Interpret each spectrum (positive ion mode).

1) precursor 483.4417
strong (>30%): 57.0709 [C4H9+] 59.0611 71.0864 [C5H11+] 85.1021 [C6H13+] 101.0603 [C5H9O2+] 111.0447 [C6H7O2+] 129.0549 [C6H9O3+] 147.0652 [C6H11O4+]
medium (5-30%): 56.0586 72.0896 83.0498 [C5H7O+] 91.9299 99.1178 [C7H15+] 133.0869 283.2257 297.2442 [C18H33O3+ loss of C12H26O] 323.8200 403.7658
Call: Ion C30H59O4+, likely [M+H]+ of C30H58O4; structure open. Likely class: Fatty Acyls. tR 559 s.
Chance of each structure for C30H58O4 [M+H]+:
  bis(10-methylundecyl) hexanedioate, CC(C)CCCCCCCCCOC(=O)CCCCC(=O)OCCCCCCCCCC(C)C, p=0.24
  didodecyl hexanedioate, CCCCCCCCCCCCOC(=O)CCCCC(=O)OCCCCCCCCCCCC, p=0.09
  bis(2-ethyldecyl) hexanedioate, CCCCCCCCC(CC)COC(=O)CCCCC(=O)OCC(CC)CCCCCCCC, p=0.05
  bis(2-butyloctyl) hexanedioate, CCCCCCC(CCCC)COC(=O)CCCCC(=O)OCC(CCCC)CCCCCC, p=0.04
  other, p=0.58

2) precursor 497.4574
strong (>30%): 57.0708 [C4H9+] 71.0864 [C5H11+] 85.1020 [C6H13+] 101.0605 [C5H9O2+] 111.0447 [C6H7O2+] 129.0551 [C6H9O3+] 147.0655 [C6H11O4+]
medium (5-30%): 55.0550 [C4H7+] 59.0612 83.0498 [C5H7O+] 99.1175 [C7H15+] 113.1328 [C8H17+] 184.0739 297.2423 [C18H33O3+] 311.2572
weak (<5%): 87.0449 [C4H7O2+] 89.0604
Call: The ion is C31H61O4+. Likely class: Fatty Acyls. tR 561 s.

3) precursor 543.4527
strong (>30%): 57.0706 [C4H9+] 59.0611 [C2H7N2+] 85.1018 [C6H13+] 355.2860 525.4460 [C34H57N2O2+ loss of H2O] 543.4545 [precursor]
medium (5-30%): 71.0862 [C5H11+] 81.0709 [C6H9+] 82.0659 [C5H8N+] 88.1130 [C5H14N+] 91.9324 102.1282 [C6H16N+] 155.1433 [C10H19O+] 219.1494 [C13H19N2O+] 232.9184
Call: C34H59N2O3+ fits the precursor and fragments; [M+H]+ of C34H58N2O3. Structure not assigned. tR 560 s.

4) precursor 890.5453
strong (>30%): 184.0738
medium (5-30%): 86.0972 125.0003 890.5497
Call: No annotation. tR 559 s.

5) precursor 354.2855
strong (>30%): 103.0760 [C5H11O2+]
medium (5-30%): 59.0501 [C3H7O+] 87.0448 [C4H7O2+] 175.1333 [C9H19O3+ loss of C8H21NO3]
weak (<5%): 101.0968 [C6H13O+]
Call: Ion C17H40NO6+, likely [M+NH4]+ of C17H36O6; structure open. Likely class: Organooxygen compounds. tR 559 s.
Chance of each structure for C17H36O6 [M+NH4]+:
  CCCCOCCOCCOCOCCOCCOCCCC, p=0.42
  other, p=0.58

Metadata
Organism: Homo sapiens
Mass spectrometer: Q-Exactive
Preparation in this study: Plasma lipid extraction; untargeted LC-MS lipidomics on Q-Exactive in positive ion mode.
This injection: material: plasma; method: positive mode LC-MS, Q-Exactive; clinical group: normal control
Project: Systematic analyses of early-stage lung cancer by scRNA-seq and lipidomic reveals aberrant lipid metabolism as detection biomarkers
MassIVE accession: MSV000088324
